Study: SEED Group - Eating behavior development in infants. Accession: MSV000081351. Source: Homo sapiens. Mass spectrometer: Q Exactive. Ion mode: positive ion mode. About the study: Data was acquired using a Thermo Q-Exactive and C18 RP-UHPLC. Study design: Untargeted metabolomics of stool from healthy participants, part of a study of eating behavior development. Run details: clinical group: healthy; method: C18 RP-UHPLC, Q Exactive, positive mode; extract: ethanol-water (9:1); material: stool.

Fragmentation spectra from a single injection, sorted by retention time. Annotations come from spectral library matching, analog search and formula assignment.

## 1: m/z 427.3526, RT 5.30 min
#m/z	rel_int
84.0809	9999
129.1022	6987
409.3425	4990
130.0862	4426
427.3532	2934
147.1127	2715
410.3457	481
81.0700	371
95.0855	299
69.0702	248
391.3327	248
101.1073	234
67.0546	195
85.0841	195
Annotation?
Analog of 3-hydroxytetradecanoyl lysine (CCCCCCCCCCCC(O)CC(=O)NC(CCCCN)C(=O)O); mass difference +54.0470, +C4H6. 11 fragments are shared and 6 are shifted. Ion C24H47N2O4+, neutral C24H46N2O4.
Fragment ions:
- 427.3532 = precursor
- 409.3425 = C24H45N2O3+ (loss of H2O)
- 391.3327 = C24H43N2O2+ (loss of 2 H2O)
- 147.1127 = C6H15N2O2+
- 130.0862 = C6H12NO2+
- 129.1022 = C6H13N2O+
- 101.1073 = C5H13N2+
- 95.0855 = C7H11+
- 84.0809 = C5H10N+
- 81.0700 = C6H9+
- 69.0702 = C5H9+
- 67.0546 = C5H7+

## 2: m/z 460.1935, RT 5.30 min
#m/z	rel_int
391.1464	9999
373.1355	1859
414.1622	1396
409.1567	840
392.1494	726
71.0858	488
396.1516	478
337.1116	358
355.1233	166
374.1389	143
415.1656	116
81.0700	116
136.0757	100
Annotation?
No confident match or formula.

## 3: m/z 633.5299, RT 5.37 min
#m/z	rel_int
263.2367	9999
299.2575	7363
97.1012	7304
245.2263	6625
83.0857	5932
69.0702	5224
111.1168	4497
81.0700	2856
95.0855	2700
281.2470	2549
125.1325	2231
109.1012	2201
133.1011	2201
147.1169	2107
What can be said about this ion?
Ion formula C36H73O8+; adduct and structure open. Likely class: Fatty Acyls. Estimated probability 0.99.
Fragment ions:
- 299.2575 = C18H35O3+
- 281.2470 = C18H33O2+
- 263.2367 = C18H31O+
- 245.2263 = C18H29+
- 147.1169 = C11H15+
- 133.1011 = C10H13+
- 125.1325 = C9H17+
- 111.1168 = C8H15+
- 109.1012 = C8H13+
- 97.1012 = C7H13+
- 95.0855 = C7H11+
- 83.0857 = C6H11+
- 81.0700 = C6H9+
- 69.0702 = C5H9+

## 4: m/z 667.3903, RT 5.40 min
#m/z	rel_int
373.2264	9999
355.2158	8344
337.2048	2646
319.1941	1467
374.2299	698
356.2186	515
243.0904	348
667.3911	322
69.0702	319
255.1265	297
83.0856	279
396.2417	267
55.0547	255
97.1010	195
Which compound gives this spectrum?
Unknown.

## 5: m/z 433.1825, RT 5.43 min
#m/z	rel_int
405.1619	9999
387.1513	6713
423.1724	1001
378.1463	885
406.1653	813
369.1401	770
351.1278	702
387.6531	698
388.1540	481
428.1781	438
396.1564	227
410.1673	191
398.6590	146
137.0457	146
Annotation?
No annotation.

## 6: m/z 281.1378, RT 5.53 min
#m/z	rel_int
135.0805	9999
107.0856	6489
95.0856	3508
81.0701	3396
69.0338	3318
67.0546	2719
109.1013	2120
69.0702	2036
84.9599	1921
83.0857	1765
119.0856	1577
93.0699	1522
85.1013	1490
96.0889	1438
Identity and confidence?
Ion formula C15H21O5+; adduct and structure open. Estimated probability 0.99.
Fragment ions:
- 135.0805 = C9H11O+ (loss of C6H10O4)
- 119.0856 = C9H11+ (loss of C6H10O5)
- 109.1013 = C8H13+ (loss of C7H8O5)
- 107.0856 = C8H11+ (loss of C7H10O5)
- 95.0856 = C7H11+ (loss of C8H10O5)
- 93.0699 = C7H9+ (loss of C8H12O5)
- 85.1013 = C6H13+ (loss of C9H8O5)
- 83.0857 = C6H11+ (loss of C9H10O5)
- 81.0701 = C6H9+
- 69.0702 = C5H9+
- 69.0338 = C4H5O+
- 67.0546 = C5H7+

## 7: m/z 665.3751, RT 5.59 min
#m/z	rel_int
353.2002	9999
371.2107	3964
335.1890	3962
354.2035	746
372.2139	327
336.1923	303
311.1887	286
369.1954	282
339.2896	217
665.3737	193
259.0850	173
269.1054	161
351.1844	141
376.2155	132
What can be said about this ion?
Unassigned.

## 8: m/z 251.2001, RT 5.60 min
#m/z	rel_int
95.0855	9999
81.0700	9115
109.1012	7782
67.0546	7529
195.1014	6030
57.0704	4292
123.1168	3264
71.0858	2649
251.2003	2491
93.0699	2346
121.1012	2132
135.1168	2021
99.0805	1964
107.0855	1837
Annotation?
Ion formula C16H27O2+; adduct and structure open. Estimated probability 1.00.
Fragment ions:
- 251.2003 = precursor
- 135.1168 = C10H15+ (loss of C6H12O2)
- 123.1168 = C9H15+ (loss of C7H12O2)
- 109.1012 = C8H13+ (loss of C8H14O2)
- 107.0855 = C8H11+ (loss of C8H16O2)
- 99.0805 = C6H11O+ (loss of C10H16O)
- 95.0855 = C7H11+ (loss of C9H16O2)
- 93.0699 = C7H9+ (loss of C9H18O2)
- 81.0700 = C6H9+ (loss of C10H18O2)
- 71.0858 = C5H11+ (loss of C11H16O2)
- 67.0546 = C5H7+ (loss of C11H20O2)
- 57.0704 = C4H9+ (loss of C12H18O2)

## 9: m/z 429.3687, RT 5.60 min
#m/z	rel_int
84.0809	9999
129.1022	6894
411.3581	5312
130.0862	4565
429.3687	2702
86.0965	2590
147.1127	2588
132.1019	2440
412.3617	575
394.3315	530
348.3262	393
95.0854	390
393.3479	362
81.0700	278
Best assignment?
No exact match. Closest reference: 3-hydroxytetradecanoyl lysine, CCCCCCCCCCCC(O)CC(=O)NC(CCCCN)C(=O)O ([M+H]+ 373.3061), shifted by +56.0626 (+C4H8). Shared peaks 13, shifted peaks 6. Likely C24H48N2O4, observed as [M+H]+. Suggests C4H8 more (longer chain). The formula is firmer than the structure.
Fragment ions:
- 429.3687 = precursor
- 411.3581 = C24H47N2O3+ (loss of H2O)
- 394.3315 = C24H44NO3+ (loss of H2O + NH3)
- 393.3479 = C24H45N2O2+ (loss of 2 H2O)
- 348.3262 = C23H42NO+ (loss of CH7NO3)
- 147.1127 = C6H15N2O2+
- 130.0862 = C6H12NO2+
- 129.1022 = C6H13N2O+
- 95.0854 = C7H11+
- 84.0809 = C5H10N+
- 81.0700 = C6H9+

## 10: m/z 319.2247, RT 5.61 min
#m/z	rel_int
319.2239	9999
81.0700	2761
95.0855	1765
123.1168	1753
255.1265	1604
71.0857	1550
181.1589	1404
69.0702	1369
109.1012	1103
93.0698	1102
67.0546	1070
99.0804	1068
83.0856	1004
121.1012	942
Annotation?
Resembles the [M+H]+ spectrum of FA 20:4 (m/z 305.2475); the precursor differs by +O -H2. (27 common, 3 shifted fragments) That gives C20H30O3 ([M+H]+). The scaffold is a hypothesis.
Fragment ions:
- 319.2239 = precursor
- 123.1168 = C9H15+ (loss of C11H16O3)
- 109.1012 = C8H13+
- 99.0804 = C6H11O+
- 95.0855 = C7H11+
- 93.0698 = C7H9+
- 83.0856 = C6H11+
- 81.0700 = C6H9+
- 71.0857 = C5H11+
- 69.0702 = C5H9+
- 67.0546 = C5H7+

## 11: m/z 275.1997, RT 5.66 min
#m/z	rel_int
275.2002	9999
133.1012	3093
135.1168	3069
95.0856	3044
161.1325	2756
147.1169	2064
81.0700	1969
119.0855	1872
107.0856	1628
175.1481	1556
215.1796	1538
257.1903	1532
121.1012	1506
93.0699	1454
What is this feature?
Ion formula C18H27O2+; adduct and structure open. Estimated probability 1.00.
Fragment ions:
- 275.2002 = precursor
- 257.1903 = C18H25O+ (loss of H2O)
- 215.1796 = C16H23+ (loss of C2H4O2)
- 175.1481 = C13H19+ (loss of C5H8O2)
- 161.1325 = C12H17+ (loss of C6H10O2)
- 147.1169 = C11H15+ (loss of C7H12O2)
- 135.1168 = C10H15+ (loss of C8H12O2)
- 133.1012 = C10H13+ (loss of C8H14O2)
- 119.0855 = C9H11+ (loss of C9H16O2)
- 107.0856 = C8H11+ (loss of C10H16O2)
- 95.0856 = C7H11+ (loss of C11H16O2)
- 93.0699 = C7H9+ (loss of C11H18O2)
- 81.0700 = C6H9+ (loss of C12H18O2)

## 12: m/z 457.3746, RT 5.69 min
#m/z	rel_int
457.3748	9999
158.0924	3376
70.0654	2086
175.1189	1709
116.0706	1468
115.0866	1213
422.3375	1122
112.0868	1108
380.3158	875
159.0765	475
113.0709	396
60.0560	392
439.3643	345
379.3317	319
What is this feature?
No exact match. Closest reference: 3-hydroxytetradecanoyl arginine, CCCCCCCCCCCC(O)CC(=O)NC(CCCNC(=N)N)C(=O)O ([M+H]+ 401.3122), shifted by +56.0626 (+C4H8). 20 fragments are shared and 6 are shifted. Likely C24H48N4O4, observed as [M+H]+. Likely change: C4H8 more (longer chain). The formula is firmer than the structure.
Fragment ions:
- 457.3748 = precursor
- 439.3643 = C24H47N4O3+ (loss of H2O)
- 422.3375 = C24H44N3O3+ (loss of H2O + NH3)
- 380.3158 = C23H42NO3+ (loss of CH7N3O)
- 379.3317 = C23H43N2O2+ (loss of CH6N2O2)
- 175.1189 = C6H15N4O2+
- 159.0765 = C6H11N2O3+
- 158.0924 = C6H12N3O2+
- 116.0706 = C5H10NO2+
- 115.0866 = C5H11N2O+
- 113.0709 = C5H9N2O+
- 112.0868 = C5H10N3+
- 70.0654 = C4H8N+

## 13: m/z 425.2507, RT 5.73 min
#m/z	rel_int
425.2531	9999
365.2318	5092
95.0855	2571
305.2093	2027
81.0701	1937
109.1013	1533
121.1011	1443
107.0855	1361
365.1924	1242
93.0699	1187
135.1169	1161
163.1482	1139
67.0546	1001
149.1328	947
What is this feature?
Ion C21H38NaO7+, likely [M+Na]+ of C21H38O7; structure open. Estimated probability 0.93.
Fragment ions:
- 425.2531 = precursor
- 365.2318 = C21H33O5+ (loss of H5NaO2)
- 365.1924 = C18H30NaO6+ (loss of C3H8O)
- 305.2093 = C17H30NaO3+ (loss of C4H8O4)
- 163.1482 = C12H19+
- 149.1328 = C11H17+
- 135.1169 = C10H15+
- 109.1013 = C8H13+
- 107.0855 = C8H11+
- 95.0855 = C7H11+
- 93.0699 = C7H9+
- 81.0701 = C6H9+
- 67.0546 = C5H7+

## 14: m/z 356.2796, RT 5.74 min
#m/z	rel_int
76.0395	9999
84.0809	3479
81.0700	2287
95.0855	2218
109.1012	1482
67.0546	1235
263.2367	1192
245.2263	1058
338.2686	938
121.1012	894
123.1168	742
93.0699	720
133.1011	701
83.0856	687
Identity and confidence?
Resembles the [M+H]+ spectrum of 3-hydroxyhexadecanoyl glycine (CCCCCCCCCCCCCC(O)CC(=O)NCC(=O)O, m/z 330.2639); the precursor differs by +C2H2. 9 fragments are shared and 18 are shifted. Formula C20H37NO4, [M+H]+. Most simply C2H2 more (two carbons and a double bond), position undetermined. The scaffold is a hypothesis.
Fragment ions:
- 338.2686 = C20H36NO3+ (loss of H2O)
- 263.2367 = C18H31O+ (loss of C2H7NO3)
- 245.2263 = C18H29+ (loss of C2H9NO4)
- 133.1011 = C10H13+
- 123.1168 = C9H15+
- 109.1012 = C8H13+
- 95.0855 = C7H11+
- 93.0699 = C7H9+
- 83.0856 = C6H11+
- 81.0700 = C6H9+
- 76.0395 = C2H6NO2+
- 67.0546 = C5H7+

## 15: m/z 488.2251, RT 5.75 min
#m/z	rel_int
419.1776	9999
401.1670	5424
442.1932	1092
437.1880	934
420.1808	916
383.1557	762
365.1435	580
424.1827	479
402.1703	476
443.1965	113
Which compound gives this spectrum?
No annotation.

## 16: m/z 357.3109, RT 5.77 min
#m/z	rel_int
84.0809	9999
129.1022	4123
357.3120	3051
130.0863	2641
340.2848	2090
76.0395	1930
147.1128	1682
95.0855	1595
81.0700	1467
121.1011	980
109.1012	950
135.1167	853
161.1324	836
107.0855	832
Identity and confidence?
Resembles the [M+H]+ spectrum of FA 20:4 amide of lysine (m/z 433.3425); the precursor differs by -C6H4. 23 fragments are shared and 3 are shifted. So [M+H]+ of C20H40N2O3. The scaffold is a hypothesis.
Fragment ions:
- 357.3120 = precursor
- 161.1324 = C12H17+ (loss of C8H24N2O3)
- 147.1128 = C6H15N2O2+
- 135.1167 = C10H15+
- 130.0863 = C6H12NO2+
- 129.1022 = C6H13N2O+
- 109.1012 = C8H13+
- 107.0855 = C8H11+
- 95.0855 = C7H11+
- 84.0809 = C5H10N+
- 81.0700 = C6H9+

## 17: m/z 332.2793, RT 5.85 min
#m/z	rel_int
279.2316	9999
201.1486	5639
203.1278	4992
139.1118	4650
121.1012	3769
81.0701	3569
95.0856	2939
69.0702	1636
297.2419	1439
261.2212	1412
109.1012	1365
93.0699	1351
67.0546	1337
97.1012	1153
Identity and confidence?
Ion C18H38NO4+, likely [M+NH4]+ of C18H34O4; structure open. Estimated probability 0.94.
Fragment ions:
- 297.2419 = C18H33O3+ (loss of H2O + NH3)
- 279.2316 = C18H31O2+ (loss of 2 H2O + NH3)
- 261.2212 = C18H29O+ (loss of H9NO3)
- 203.1278 = C10H19O4+ (loss of C8H19N)
- 201.1486 = C11H21O3+ (loss of C7H17NO)
- 139.1118 = C9H15O+ (loss of C9H23NO3)
- 109.1012 = C8H13+
- 97.1012 = C7H13+
- 95.0856 = C7H11+
- 93.0699 = C7H9+
- 81.0701 = C6H9+
- 69.0702 = C5H9+
- 67.0546 = C5H7+
Candidates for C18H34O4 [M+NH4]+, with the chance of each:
- CCCCCCC(O)CC(=O)CCCCCCCCC(=O)O (in silico) 5%
- 8-hydroxy-8-(3-octyloxiran-2-yl)octanoic acid, CCCCCCCCC1OC1C(O)CCCCCCC(=O)O 3%
- something else 92%

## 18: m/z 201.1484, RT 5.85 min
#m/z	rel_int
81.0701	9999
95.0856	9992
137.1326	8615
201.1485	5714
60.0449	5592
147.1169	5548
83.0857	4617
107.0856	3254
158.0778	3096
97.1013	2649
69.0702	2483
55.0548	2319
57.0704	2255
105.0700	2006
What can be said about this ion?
Ion formula C11H21O3+; adduct and structure open. Estimated probability 1.00. May be an in-source fragment of 17.
Fragment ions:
- 201.1485 = precursor
- 147.1169 = C11H15+ (loss of 3 H2O)
- 137.1326 = C10H17+ (loss of CH2O2 + H2O)
- 107.0856 = C8H11+ (loss of C3H10O3)
- 105.0700 = C8H9+ (loss of C3H12O3)
- 97.1013 = C7H13+ (loss of C4H8O3)
- 95.0856 = C7H11+ (loss of C4H10O3)
- 83.0857 = C6H11+ (loss of C5H10O3)
- 81.0701 = C6H9+ (loss of C5H12O3)
- 69.0702 = C5H9+ (loss of C6H12O3)
- 57.0704 = C4H9+ (loss of C7H12O3)
- 55.0548 = C4H7+ (loss of C7H14O3)

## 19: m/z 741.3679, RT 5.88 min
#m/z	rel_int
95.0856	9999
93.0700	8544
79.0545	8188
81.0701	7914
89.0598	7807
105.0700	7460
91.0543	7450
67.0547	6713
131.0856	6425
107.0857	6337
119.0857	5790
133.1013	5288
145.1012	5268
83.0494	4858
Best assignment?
Formula C37H56O15 ([M+H]+), rings plus double bonds: 10. No structure assigned.
Fragment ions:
- 145.1012 = C11H13+
- 133.1013 = C10H13+
- 131.0856 = C10H11+
- 119.0857 = C9H11+
- 107.0857 = C8H11+
- 105.0700 = C8H9+
- 95.0856 = C7H11+
- 93.0700 = C7H9+
- 91.0543 = C7H7+
- 89.0598 = C4H9O2+
- 83.0494 = C5H7O+
- 81.0701 = C6H9+
- 79.0545 = C6H7+
- 67.0547 = C5H7+

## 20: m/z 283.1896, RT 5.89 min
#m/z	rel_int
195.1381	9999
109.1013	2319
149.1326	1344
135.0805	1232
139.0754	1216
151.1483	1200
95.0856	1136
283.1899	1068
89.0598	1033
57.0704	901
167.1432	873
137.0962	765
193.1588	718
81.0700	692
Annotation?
Ion C16H27O4+, likely [M+H]+ of C16H26O4; structure open. Estimated probability 0.95.
Fragment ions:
- 283.1899 = precursor
- 195.1381 = C12H19O2+ (loss of C4H8O2)
- 193.1588 = C13H21O+ (loss of C3H6O3)
- 167.1432 = C11H19O+ (loss of C5H8O3)
- 151.1483 = C11H19+ (loss of C5H8O4)
- 149.1326 = C11H17+ (loss of C5H10O4)
- 139.0754 = C8H11O2+ (loss of C8H16O2)
- 137.0962 = C9H13O+ (loss of C7H14O3)
- 135.0805 = C9H11O+ (loss of C7H16O3)
- 109.1013 = C8H13+ (loss of C8H14O4)
- 95.0856 = C7H11+ (loss of C9H16O4)
- 81.0700 = C6H9+
- 57.0704 = C4H9+

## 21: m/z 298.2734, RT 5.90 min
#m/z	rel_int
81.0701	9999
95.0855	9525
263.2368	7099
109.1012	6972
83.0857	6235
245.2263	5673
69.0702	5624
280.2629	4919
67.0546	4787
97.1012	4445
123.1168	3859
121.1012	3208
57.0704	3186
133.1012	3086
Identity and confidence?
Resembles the [M+H]+ spectrum of FA 18:2 (m/z 281.2475); the precursor differs by +H3N. (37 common, 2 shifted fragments) That gives C18H36NO2+. Most simply ammonia added, most simply the ammonium adduct of the same compound, position undetermined. The link is tentative.
Fragment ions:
- 280.2629 = C18H34NO+ (loss of H2O)
- 263.2368 = C18H31O+ (loss of H2O + NH3)
- 245.2263 = C18H29+ (loss of 2 H2O + NH3)
- 133.1012 = C10H13+ (loss of C8H23NO2)
- 123.1168 = C9H15+ (loss of C9H21NO2)
- 109.1012 = C8H13+ (loss of C10H23NO2)
- 97.1012 = C7H13+
- 95.0855 = C7H11+
- 83.0857 = C6H11+
- 81.0701 = C6H9+
- 69.0702 = C5H9+
- 67.0546 = C5H7+
- 57.0704 = C4H9+

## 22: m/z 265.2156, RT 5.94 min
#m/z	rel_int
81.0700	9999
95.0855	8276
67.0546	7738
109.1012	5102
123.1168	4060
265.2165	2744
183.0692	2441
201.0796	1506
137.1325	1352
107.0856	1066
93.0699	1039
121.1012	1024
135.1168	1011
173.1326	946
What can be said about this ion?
Ion formula C17H29O2+; adduct and structure open. Estimated probability 1.00.
Fragment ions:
- 265.2165 = precursor
- 137.1325 = C10H17+ (loss of C7H12O2)
- 135.1168 = C10H15+ (loss of C7H14O2)
- 123.1168 = C9H15+ (loss of C8H14O2)
- 109.1012 = C8H13+ (loss of C9H16O2)
- 107.0856 = C8H11+ (loss of C9H18O2)
- 95.0855 = C7H11+ (loss of C10H18O2)
- 93.0699 = C7H9+ (loss of C10H20O2)
- 81.0700 = C6H9+ (loss of C11H20O2)
- 67.0546 = C5H7+ (loss of C12H22O2)

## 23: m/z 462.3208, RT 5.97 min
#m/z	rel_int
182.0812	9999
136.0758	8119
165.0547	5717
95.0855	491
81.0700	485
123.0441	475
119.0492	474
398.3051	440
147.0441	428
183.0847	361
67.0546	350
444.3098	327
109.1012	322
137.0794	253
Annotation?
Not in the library, but it fragments like 3-hydroxyhexadecanoyl tyrosine (CCCCCCCCCCCCCC(O)CC(=O)NC(Cc1ccc(O)cc1)C(=O)O) offset by +26.0157 = +C2H2. (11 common, 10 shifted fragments) Formula C27H43NO5, [M+H]+. Reads as C2H2 more (two carbons and a double bond).
Fragment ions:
- 444.3098 = C27H42NO4+ (loss of H2O)
- 398.3051 = C26H40NO2+ (loss of CH2O2 + H2O)
- 182.0812 = C9H12NO3+
- 165.0547 = C9H9O3+
- 147.0441 = C9H7O2+
- 136.0758 = C8H10NO+
- 123.0441 = C7H7O2+
- 119.0492 = C8H7O+
- 109.1012 = C8H13+
- 95.0855 = C7H11+
- 81.0700 = C6H9+
- 67.0546 = C5H7+

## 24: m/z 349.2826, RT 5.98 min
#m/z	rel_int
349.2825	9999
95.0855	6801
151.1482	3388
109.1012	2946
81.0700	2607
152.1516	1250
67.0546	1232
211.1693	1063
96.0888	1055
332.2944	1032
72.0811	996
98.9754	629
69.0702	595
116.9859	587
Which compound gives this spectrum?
Ion C19H38N2NaO2+, likely [M+Na]+ of C19H38N2O2; structure open. Likely class: Carboximidic acids and derivatives. This ion alone may not settle the call. Estimated probability 0.92.
Fragment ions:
- 349.2825 = precursor
- 211.1693 = C13H23O2+ (loss of C6H15N2Na)
- 151.1482 = C11H19+ (loss of C8H19N2NaO2)
- 109.1012 = C8H13+
- 95.0855 = C7H11+
- 81.0700 = C6H9+
- 72.0811 = C4H10N+
- 69.0702 = C5H9+
- 67.0546 = C5H7+

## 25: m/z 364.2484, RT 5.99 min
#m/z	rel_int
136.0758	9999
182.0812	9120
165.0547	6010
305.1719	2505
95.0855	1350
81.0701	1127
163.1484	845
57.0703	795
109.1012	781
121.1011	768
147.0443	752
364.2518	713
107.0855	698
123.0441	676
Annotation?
C21H33NO4, [M+H]+: N-Dodecanoyl-L-Tyrosine or an isomer (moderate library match). CCCCCCCCCCCC(=O)NC(Cc1ccc(O)cc1)C(=O)O Branching and double-bond position are not determined by this spectrum.
Fragment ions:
- 364.2518 = precursor
- 182.0812 = C9H12NO3+ (loss of C12H22O)
- 165.0547 = C9H9O3+ (loss of C12H25NO)
- 147.0443 = C9H7O2+
- 136.0758 = C8H10NO+
- 123.0441 = C7H7O2+
- 109.1012 = C8H13+
- 95.0855 = C7H11+
- 81.0701 = C6H9+
- 57.0703 = C4H9+

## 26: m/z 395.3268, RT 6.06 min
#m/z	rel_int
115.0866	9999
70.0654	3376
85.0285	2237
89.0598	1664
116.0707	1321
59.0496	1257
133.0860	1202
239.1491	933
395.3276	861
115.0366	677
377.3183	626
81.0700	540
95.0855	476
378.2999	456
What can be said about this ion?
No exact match. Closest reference: FA 16:1 amide of ornithine ([M+H]+ 369.3112), shifted by +26.0157 (+C2H2). (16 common, 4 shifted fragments) Formula C23H42N2O3, [M+H]+. Treat the relationship as a lead only.
Fragment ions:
- 395.3276 = precursor
- 378.2999 = C23H40NO3+ (loss of NH3)
- 116.0707 = C5H10NO2+
- 115.0866 = C5H11N2O+
- 95.0855 = C7H11+
- 81.0700 = C6H9+
- 70.0654 = C4H8N+

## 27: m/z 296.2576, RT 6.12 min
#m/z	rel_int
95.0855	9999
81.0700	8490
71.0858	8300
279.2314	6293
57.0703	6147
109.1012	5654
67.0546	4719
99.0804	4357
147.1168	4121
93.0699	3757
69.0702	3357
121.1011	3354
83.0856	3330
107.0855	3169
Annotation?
Ion formula C18H34NO2+; adduct and structure open. Estimated probability 0.99.
Fragment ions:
- 279.2314 = C18H31O2+ (loss of NH3)
- 147.1168 = C11H15+ (loss of C7H19NO2)
- 109.1012 = C8H13+ (loss of C10H21NO2)
- 107.0855 = C8H11+ (loss of C10H23NO2)
- 99.0804 = C6H11O+ (loss of C12H23NO)
- 95.0855 = C7H11+
- 93.0699 = C7H9+
- 83.0856 = C6H11+
- 81.0700 = C6H9+
- 71.0858 = C5H11+
- 69.0702 = C5H9+
- 67.0546 = C5H7+
- 57.0703 = C4H9+

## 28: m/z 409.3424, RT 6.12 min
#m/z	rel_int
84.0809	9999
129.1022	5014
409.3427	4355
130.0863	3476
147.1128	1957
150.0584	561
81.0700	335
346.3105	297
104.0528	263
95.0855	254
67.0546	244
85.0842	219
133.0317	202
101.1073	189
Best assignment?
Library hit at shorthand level: FA 18:2 amide of lysine | C24H44N2O3 | [M+H]+.
Fragment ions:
- 409.3427 = precursor
- 346.3105 = C23H40NO+ (loss of CH5NO2)
- 147.1128 = C6H15N2O2+
- 130.0863 = C6H12NO2+
- 129.1022 = C6H13N2O+
- 101.1073 = C5H13N2+
- 95.0855 = C7H11+
- 84.0809 = C5H10N+
- 81.0700 = C6H9+
- 67.0546 = C5H7+

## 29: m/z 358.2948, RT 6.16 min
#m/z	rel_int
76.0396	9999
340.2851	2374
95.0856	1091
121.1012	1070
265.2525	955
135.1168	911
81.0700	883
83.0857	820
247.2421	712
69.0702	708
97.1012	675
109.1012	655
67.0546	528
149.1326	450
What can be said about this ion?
Ion formula C20H40NO4+; adduct and structure open. Likely class: Carboxylic acids and derivatives. Estimated probability 1.00.
Fragment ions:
- 340.2851 = C20H38NO3+ (loss of H2O)
- 265.2525 = C18H33O+ (loss of C2H7NO3)
- 247.2421 = C18H31+ (loss of C2H9NO4)
- 149.1326 = C11H17+
- 135.1168 = C10H15+
- 109.1012 = C8H13+
- 97.1012 = C7H13+
- 95.0856 = C7H11+
- 83.0857 = C6H11+
- 81.0700 = C6H9+
- 76.0396 = C2H6NO2+
- 69.0702 = C5H9+
- 67.0546 = C5H7+

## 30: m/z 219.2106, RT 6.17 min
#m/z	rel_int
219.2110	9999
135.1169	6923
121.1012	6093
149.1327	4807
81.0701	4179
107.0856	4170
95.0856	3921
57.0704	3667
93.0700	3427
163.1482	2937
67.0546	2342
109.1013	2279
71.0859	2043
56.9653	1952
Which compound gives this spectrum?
Ion formula C16H27+; adduct and structure open. Estimated probability 1.00.
Fragment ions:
- 219.2110 = precursor
- 163.1482 = C12H19+ (loss of C4H8)
- 149.1327 = C11H17+ (loss of C5H10)
- 135.1169 = C10H15+ (loss of C6H12)
- 109.1013 = C8H13+ (loss of C8H14)
- 107.0856 = C8H11+ (loss of C8H16)
- 95.0856 = C7H11+ (loss of C9H16)
- 93.0700 = C7H9+ (loss of C9H18)
- 81.0701 = C6H9+ (loss of C10H18)
- 71.0859 = C5H11+ (loss of C11H16)
- 67.0546 = C5H7+ (loss of C11H20)
- 57.0704 = C4H9+ (loss of C12H18)

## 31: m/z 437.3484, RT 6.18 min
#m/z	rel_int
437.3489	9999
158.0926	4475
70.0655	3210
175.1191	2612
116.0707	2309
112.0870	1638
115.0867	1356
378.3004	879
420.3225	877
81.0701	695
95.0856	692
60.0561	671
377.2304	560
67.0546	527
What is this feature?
Ion C24H45N4O3+, likely [M+H]+ of C24H44N4O3; structure open. Likely class: Carboxylic acids and derivatives. Estimated probability 0.99.
Fragment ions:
- 437.3489 = precursor
- 420.3225 = C24H42N3O3+ (loss of NH3)
- 378.3004 = C23H40NO3+ (loss of CH5N3)
- 175.1191 = C6H15N4O2+
- 158.0926 = C6H12N3O2+
- 116.0707 = C5H10NO2+
- 115.0867 = C5H11N2O+
- 112.0870 = C5H10N3+
- 95.0856 = C7H11+
- 81.0701 = C6H9+
- 70.0655 = C4H8N+
- 67.0546 = C5H7+

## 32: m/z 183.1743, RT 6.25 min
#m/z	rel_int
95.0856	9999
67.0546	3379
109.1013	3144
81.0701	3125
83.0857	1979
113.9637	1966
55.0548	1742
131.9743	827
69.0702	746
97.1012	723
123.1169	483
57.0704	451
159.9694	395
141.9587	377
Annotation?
Ion formula C12H23O+; adduct and structure open. Estimated probability 1.00.
Fragment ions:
- 123.1169 = C9H15+ (loss of C3H8O)
- 109.1013 = C8H13+ (loss of C4H10O)
- 97.1012 = C7H13+ (loss of C5H10O)
- 95.0856 = C7H11+ (loss of C5H12O)
- 83.0857 = C6H11+ (loss of C6H12O)
- 81.0701 = C6H9+ (loss of C6H14O)
- 69.0702 = C5H9+ (loss of C7H14O)
- 67.0546 = C5H7+ (loss of C7H16O)
- 57.0704 = C4H9+ (loss of C8H14O)
- 55.0548 = C4H7+ (loss of C8H16O)

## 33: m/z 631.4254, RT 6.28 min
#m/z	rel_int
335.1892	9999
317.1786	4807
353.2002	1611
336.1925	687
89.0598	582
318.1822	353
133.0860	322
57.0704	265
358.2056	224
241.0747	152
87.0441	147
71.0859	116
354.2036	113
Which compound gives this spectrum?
No confident match or formula.
